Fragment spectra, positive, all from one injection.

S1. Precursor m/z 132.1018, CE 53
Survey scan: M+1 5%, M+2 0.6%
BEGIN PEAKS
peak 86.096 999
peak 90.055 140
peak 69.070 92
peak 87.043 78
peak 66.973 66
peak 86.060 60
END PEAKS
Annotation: Ion formula C6H14NO2+; adduct and structure open. Likely class: Carboxylic acids and derivatives. It comes off at 26.6 min.
Peak assignments: 69.070: C5H9+ | 86.060: C4H8NO+ | 86.096: C5H12N+ | 87.043: C4H7O2+ | 90.055: C3H8NO2+

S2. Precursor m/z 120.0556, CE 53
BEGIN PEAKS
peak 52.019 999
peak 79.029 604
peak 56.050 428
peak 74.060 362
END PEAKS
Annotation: Ion formula C6H6N3+; adduct and structure open. It comes off at 27.3 min.
Peak assignments: 52.019: C3H2N+ | 79.029: C4H3N2+

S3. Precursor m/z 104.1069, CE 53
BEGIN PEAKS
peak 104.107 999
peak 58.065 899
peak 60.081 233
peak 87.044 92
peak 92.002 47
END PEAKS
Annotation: Ion formula C5H14NO+; adduct and structure open. Likely class: Organonitrogen compounds. It comes off at 26.6 min.
Peak assignments: 58.065: C3H8N+ | 60.081: C3H10N+ | 104.107: C5H14NO+ (precursor)

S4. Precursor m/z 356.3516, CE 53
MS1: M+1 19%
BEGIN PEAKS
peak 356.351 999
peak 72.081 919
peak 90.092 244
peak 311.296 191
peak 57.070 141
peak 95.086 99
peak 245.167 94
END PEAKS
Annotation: Likely formula C22H45NO2 ([M+H]+, ion C22H46NO2+). Likely class: Fatty Acyls. It comes off at 26.7 min.
Peak assignments: 57.070: C4H9+ | 72.081: C4H10N+ | 90.092: C4H12NO+ | 95.086: C7H11+ | 311.296: C20H39O2+ | 356.351: C22H46NO2+ (precursor)
Structure candidates for C22H45NO2 [M+H]+, most likely first: 2-(dimethylamino)ethyl octadecanoate, CCCCCCCCCCCCCCCCCC(=O)OCCN(C)C, p=0.28 | 1-(dimethylamino)ethyl octadecanoate, CCCCCCCCCCCCCCCCCC(=O)OC(C)N(C)C, p=0.04 | none of these, p=0.68

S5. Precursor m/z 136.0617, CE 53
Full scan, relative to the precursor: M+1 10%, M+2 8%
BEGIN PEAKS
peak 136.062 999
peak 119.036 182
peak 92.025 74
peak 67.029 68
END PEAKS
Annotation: Ion formula C5H6N5+; adduct and structure open. It comes off at 27.3 min.
Peak assignments: 67.029: C3H3N2+ | 92.025: C4H2N3+ | 119.036: C5H3N4+ | 136.062: C5H6N5+ (precursor)

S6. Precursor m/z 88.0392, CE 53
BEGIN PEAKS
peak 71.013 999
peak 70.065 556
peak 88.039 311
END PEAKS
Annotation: Ion formula C3H6NO2+; adduct and structure open. It comes off at 26.8 min.
Peak assignments: 71.013: C3H3O2+ | 88.039: C3H6NO2+ (precursor)

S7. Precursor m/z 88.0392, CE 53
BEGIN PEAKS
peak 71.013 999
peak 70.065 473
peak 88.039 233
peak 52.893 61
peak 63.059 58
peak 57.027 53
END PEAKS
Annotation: Ion formula C3H6NO2+; adduct and structure open. It comes off at 27.1 min.
Peak assignments: 71.013: C3H3O2+ | 88.039: C3H6NO2+ (precursor)

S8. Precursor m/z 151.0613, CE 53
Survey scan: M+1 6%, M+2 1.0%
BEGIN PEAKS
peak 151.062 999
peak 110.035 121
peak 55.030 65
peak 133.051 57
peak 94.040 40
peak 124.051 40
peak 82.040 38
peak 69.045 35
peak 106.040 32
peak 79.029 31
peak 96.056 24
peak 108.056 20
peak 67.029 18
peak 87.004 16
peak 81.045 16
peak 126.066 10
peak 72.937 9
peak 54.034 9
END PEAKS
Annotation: Ion formula C6H7N4O+; adduct and structure open. Likely class: Imidazopyrimidines. It comes off at 26.7 min.
Peak assignments: 54.034: C3H4N+ | 55.030: C2H3N2+ | 67.029: C3H3N2+ | 69.045: C3H5N2+ | 79.029: C4H3N2+ | 81.045: C4H5N2+ | 82.040: C3H4N3+ | 94.040: C4H4N3+ | 96.056: C4H6N3+ | 106.040: C5H4N3+ | 108.056: C5H6N3+ | 110.035: C4H4N3O+ | 124.051: C5H6N3O+ | 133.051: C6H5N4+ | 151.062: C6H7N4O+ (precursor)

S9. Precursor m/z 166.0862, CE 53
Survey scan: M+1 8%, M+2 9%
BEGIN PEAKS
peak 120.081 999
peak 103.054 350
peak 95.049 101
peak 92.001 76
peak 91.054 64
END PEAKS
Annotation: Best structure, with high confidence: Phenylalanine, NC(Cc1ccccc1)C(=O)O (C9H11NO2, [M+H]+). Likely class: Carboxylic acids and derivatives. It comes off at 26.6 min.
Peak assignments: 91.054: C7H7+ benzyl/tropylium | 95.049: C6H7O+ | 103.054: C8H7+ | 120.081: C8H10N+ phenylalanine immonium
Structure candidates for C9H11NO2 [M+H]+, most likely first: Phenylalanine, NC(Cc1ccccc1)C(=O)O, p=0.95 | none of these, p=0.05

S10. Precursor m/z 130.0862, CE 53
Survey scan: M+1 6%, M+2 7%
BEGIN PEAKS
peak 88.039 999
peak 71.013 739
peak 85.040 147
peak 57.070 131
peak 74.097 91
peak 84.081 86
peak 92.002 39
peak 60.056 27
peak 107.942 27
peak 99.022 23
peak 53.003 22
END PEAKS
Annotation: Likely formula C6H11NO2 ([M+H]+, ion C6H12NO2+). It comes off at 27.2 min.
Peak assignments: 57.070: C4H9+ | 71.013: C3H3O2+ | 74.097: C4H12N+ | 84.081: C5H10N+ | 88.039: C3H6NO2+
Structure candidates for C6H11NO2 [M+H]+, most likely first: CC(C)NC(=O)C=CO (in silico), p=0.09 | 3-propoxyprop-2-enamide, CCCOC=CC(N)=O, p=0.03 | 3-hydroxy-N-propylprop-2-enamide, CCCNC(=O)C=CO, p=0.03 | none of these, p=0.85

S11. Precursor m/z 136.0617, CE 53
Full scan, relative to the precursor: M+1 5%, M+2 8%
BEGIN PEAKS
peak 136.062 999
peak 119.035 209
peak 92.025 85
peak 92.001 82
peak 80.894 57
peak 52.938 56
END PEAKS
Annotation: Ion formula C5H6N5+; adduct and structure open. It comes off at 26.5 min.
Peak assignments: 92.025: C4H2N3+ | 119.035: C5H3N4+ | 136.062: C5H6N5+ (precursor)

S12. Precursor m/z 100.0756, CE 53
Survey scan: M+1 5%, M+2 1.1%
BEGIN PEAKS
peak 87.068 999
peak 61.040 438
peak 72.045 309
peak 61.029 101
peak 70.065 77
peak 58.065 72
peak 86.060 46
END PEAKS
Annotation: Ion formula C5H10NO+; adduct and structure open. It comes off at 27.3 min.
Peak assignments: 58.065: C3H8N+ | 70.065: C4H8N+ | 72.045: C3H6NO+ | 86.060: C4H8NO+

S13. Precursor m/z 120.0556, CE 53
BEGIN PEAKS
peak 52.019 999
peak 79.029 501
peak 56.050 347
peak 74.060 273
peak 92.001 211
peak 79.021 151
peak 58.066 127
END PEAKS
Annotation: Ion formula C6H6N3+; adduct and structure open. It comes off at 26.6 min.
Peak assignments: 52.019: C3H2N+ | 79.029: C4H3N2+

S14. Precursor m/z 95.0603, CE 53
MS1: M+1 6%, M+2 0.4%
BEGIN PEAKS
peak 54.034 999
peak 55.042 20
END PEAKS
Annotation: Ion formula C5H7N2+; adduct and structure open. It comes off at 26.9 min.
Peak assignments: 54.034: C3H4N+

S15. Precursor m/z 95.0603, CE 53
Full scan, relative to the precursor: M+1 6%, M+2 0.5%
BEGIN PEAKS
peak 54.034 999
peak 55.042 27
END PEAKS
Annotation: Ion formula C5H7N2+; adduct and structure open. It comes off at 27.2 min.
Peak assignments: 54.034: C3H4N+

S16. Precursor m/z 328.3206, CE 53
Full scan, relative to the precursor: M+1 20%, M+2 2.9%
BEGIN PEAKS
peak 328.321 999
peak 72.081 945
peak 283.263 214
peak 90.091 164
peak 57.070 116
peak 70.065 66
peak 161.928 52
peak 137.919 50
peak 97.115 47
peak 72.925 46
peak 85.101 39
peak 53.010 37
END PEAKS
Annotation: Likely formula C20H41NO2 ([M+H]+, ion C20H42NO2+). Likely class: Fatty Acyls. It comes off at 27.1 min.
Peak assignments: 57.070: C4H9+ | 70.065: C4H8N+ | 72.081: C4H10N+ | 85.101: C6H13+ | 90.091: C4H12NO+ | 283.263: C18H35O2+ | 328.321: C20H42NO2+ (precursor)
Structure candidates for C20H41NO2 [M+H]+, most likely first: 2-(dimethylamino)ethyl hexadecanoate, CCCCCCCCCCCCCCCC(=O)OCCN(C)C, p=0.16 | 1-(dimethylamino)ethyl hexadecanoate, CCCCCCCCCCCCCCCC(=O)OC(C)N(C)C, p=0.09 | none of these, p=0.75

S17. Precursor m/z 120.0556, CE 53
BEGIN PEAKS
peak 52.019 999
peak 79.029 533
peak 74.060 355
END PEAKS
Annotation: Ion formula C6H6N3+; adduct and structure open. It comes off at 27.0 min.
Peak assignments: 52.019: C3H2N+ | 79.029: C4H3N2+

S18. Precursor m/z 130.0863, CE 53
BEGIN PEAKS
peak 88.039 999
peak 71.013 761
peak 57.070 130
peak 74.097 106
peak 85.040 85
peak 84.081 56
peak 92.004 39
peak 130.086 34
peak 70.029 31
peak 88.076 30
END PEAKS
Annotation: Likely formula C6H11NO2 ([M+H]+, ion C6H12NO2+). It comes off at 26.9 min.
Peak assignments: 57.070: C4H9+ | 71.013: C3H3O2+ | 74.097: C4H12N+ | 84.081: C5H10N+ | 88.039: C3H6NO2+ | 130.086: C6H12NO2+ (precursor)
Structure candidates for C6H11NO2 [M+H]+, most likely first: CC(C)NC(=O)C=CO (in silico), p=0.09 | 3-propoxyprop-2-enamide, CCCOC=CC(N)=O, p=0.03 | 3-hydroxy-N-propylprop-2-enamide, CCCNC(=O)C=CO, p=0.03 | none of these, p=0.85

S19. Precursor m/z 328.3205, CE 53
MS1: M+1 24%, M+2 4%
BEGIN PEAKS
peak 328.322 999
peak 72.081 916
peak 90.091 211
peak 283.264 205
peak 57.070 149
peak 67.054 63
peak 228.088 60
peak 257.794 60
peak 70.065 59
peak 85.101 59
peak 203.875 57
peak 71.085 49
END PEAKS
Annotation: Likely formula C20H41NO2 ([M+H]+, ion C20H42NO2+). Likely class: Fatty Acyls. It comes off at 26.7 min.
Peak assignments: 57.070: C4H9+ | 67.054: C5H7+ | 70.065: C4H8N+ | 71.085: C5H11+ | 72.081: C4H10N+ | 85.101: C6H13+ | 90.091: C4H12NO+ | 283.264: C18H35O2+ | 328.322: C20H42NO2+ (precursor)
Structure candidates for C20H41NO2 [M+H]+, most likely first: 2-(dimethylamino)ethyl hexadecanoate, CCCCCCCCCCCCCCCC(=O)OCCN(C)C, p=0.16 | 1-(dimethylamino)ethyl hexadecanoate, CCCCCCCCCCCCCCCC(=O)OC(C)N(C)C, p=0.09 | none of these, p=0.75

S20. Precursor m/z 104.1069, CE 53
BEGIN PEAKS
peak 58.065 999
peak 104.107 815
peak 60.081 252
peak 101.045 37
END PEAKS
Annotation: Ion formula C5H14NO+; adduct and structure open. It comes off at 27.4 min.
Peak assignments: 58.065: C3H8N+ | 60.081: C3H10N+ | 104.107: C5H14NO+ (precursor)

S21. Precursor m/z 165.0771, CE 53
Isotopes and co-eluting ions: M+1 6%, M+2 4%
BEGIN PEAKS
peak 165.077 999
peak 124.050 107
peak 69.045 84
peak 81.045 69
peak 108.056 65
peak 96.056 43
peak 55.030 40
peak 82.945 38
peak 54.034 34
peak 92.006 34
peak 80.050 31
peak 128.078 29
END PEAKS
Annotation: Ion formula C7H9N4O+; adduct and structure open. Likely class: Imidazopyrimidines. It comes off at 26.9 min.
Peak assignments: 54.034: C3H4N+ | 55.030: C2H3N2+ | 69.045: C3H5N2+ | 80.050: C5H6N+ | 81.045: C4H5N2+ | 96.056: C4H6N3+ | 108.056: C5H6N3+ | 124.050: C5H6N3O+ | 165.077: C7H9N4O+ (precursor)

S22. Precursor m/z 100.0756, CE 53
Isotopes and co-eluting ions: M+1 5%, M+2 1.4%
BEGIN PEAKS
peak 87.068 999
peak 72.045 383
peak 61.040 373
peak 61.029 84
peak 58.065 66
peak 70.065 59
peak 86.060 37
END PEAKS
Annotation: Ion formula C5H10NO+; adduct and structure open. It comes off at 26.9 min.
Peak assignments: 58.065: C3H8N+ | 70.065: C4H8N+ | 72.045: C3H6NO+

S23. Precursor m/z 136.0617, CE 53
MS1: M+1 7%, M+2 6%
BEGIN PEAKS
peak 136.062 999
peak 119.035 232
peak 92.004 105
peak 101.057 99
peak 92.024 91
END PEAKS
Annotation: Ion formula C5H6N5+; adduct and structure open. Likely class: Imidazopyrimidines. It comes off at 26.9 min.
Peak assignments: 92.024: C4H2N3+ | 119.035: C5H3N4+ | 136.062: C5H6N5+ (precursor)

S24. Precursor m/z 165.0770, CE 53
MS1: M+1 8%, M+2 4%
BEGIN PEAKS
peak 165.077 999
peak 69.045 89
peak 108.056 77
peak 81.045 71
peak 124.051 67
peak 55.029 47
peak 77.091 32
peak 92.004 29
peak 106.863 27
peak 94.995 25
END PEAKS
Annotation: Ion formula C7H9N4O+; adduct and structure open. Likely class: Imidazopyrimidines. It comes off at 27.2 min.
Peak assignments: 55.029: C2H3N2+ | 69.045: C3H5N2+ | 81.045: C4H5N2+ | 108.056: C5H6N3+ | 124.051: C5H6N3O+ | 165.077: C7H9N4O+ (precursor)

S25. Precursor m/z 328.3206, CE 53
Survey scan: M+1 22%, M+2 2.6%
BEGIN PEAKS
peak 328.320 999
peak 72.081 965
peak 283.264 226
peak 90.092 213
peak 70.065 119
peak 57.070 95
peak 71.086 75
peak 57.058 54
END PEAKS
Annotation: Likely formula C20H41NO2 ([M+H]+, ion C20H42NO2+). Likely class: Fatty Acyls. It comes off at 27.5 min.
Peak assignments: 57.070: C4H9+ | 70.065: C4H8N+ | 71.086: C5H11+ | 72.081: C4H10N+ | 90.092: C4H12NO+ | 283.264: C18H35O2+ | 328.320: C20H42NO2+ (precursor)
Structure candidates for C20H41NO2 [M+H]+, most likely first: 2-(dimethylamino)ethyl hexadecanoate, CCCCCCCCCCCCCCCC(=O)OCCN(C)C, p=0.16 | 1-(dimethylamino)ethyl hexadecanoate, CCCCCCCCCCCCCCCC(=O)OC(C)N(C)C, p=0.09 | none of these, p=0.75

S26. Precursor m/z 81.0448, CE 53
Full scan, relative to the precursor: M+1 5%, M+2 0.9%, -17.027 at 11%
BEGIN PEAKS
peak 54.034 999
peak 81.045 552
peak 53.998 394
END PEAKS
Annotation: Likely formula C4H4N2 ([M+H]+, ion C4H5N2+). It comes off at 27.2 min.
Peak assignments: 54.034: C3H4N+ | 81.045: C4H5N2+ (precursor)
Structure candidates for C4H4N2 [M+H]+, most likely first: Pyrimidine, c1cncnc1, p=0.30 | Pyrazine, c1cnccn1, p=0.17 | Succinonitrile, N#CCCC#N, p=0.09 | Pyridazine, c1ccnnc1, p=0.08 | cyclobut-3-ene-1,2-diimine, N=c1ccc1=N, p=0.06 | none of these, p=0.30

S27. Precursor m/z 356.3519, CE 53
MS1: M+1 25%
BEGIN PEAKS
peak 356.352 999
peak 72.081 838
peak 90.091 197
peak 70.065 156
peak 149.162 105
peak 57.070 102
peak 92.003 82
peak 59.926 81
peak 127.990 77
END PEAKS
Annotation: Likely formula C22H45NO2 ([M+H]+, ion C22H46NO2+). Likely class: Fatty Acyls. It comes off at 27.1 min.
Peak assignments: 57.070: C4H9+ | 70.065: C4H8N+ | 72.081: C4H10N+ | 90.091: C4H12NO+ | 356.352: C22H46NO2+ (precursor)
Structure candidates for C22H45NO2 [M+H]+, most likely first: 2-(dimethylamino)ethyl octadecanoate, CCCCCCCCCCCCCCCCCC(=O)OCCN(C)C, p=0.28 | 1-(dimethylamino)ethyl octadecanoate, CCCCCCCCCCCCCCCCCC(=O)OC(C)N(C)C, p=0.04 | none of these, p=0.68

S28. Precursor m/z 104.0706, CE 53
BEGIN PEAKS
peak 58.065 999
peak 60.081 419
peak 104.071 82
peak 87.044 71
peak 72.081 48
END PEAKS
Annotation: Likely formula C4H9NO2 ([M+H]+, ion C4H10NO2+). Likely class: Carboxylic acids and derivatives. It comes off at 27.0 min.
Peak assignments: 58.065: C3H8N+ | 60.081: C3H10N+ | 87.044: C4H7O2+ | 104.071: C4H10NO2+ (precursor)
Structure candidates for C4H9NO2 [M+H]+, most likely first: 2-aminobutyric acid, CCC(N)C(=O)O, p=0.14 | none of these, p=0.86

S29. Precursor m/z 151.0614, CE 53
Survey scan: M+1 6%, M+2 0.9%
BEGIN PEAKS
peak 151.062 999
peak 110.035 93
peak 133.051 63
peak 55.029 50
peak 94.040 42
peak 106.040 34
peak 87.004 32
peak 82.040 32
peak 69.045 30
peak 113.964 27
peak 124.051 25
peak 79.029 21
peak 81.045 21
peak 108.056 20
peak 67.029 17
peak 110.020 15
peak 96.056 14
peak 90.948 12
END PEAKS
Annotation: Ion formula C6H7N4O+; adduct and structure open. Likely class: Imidazopyrimidines. It comes off at 27.1 min.
Peak assignments: 55.029: C2H3N2+ | 67.029: C3H3N2+ | 69.045: C3H5N2+ | 79.029: C4H3N2+ | 81.045: C4H5N2+ | 82.040: C3H4N3+ | 94.040: C4H4N3+ | 96.056: C4H6N3+ | 106.040: C5H4N3+ | 108.056: C5H6N3+ | 110.035: C4H4N3O+ | 124.051: C5H6N3O+ | 133.051: C6H5N4+ | 151.062: C6H7N4O+ (precursor)

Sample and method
Mass spectrometer: Thermo Q Exactive Orbitrap
Run type: pooled QC
Sample: material: Duodenum; chromatography: HILIC; Merck SeQuant ZIC-HILIC (150 x 2.1 mm, 5 µm); sample source: Quality Control
Project: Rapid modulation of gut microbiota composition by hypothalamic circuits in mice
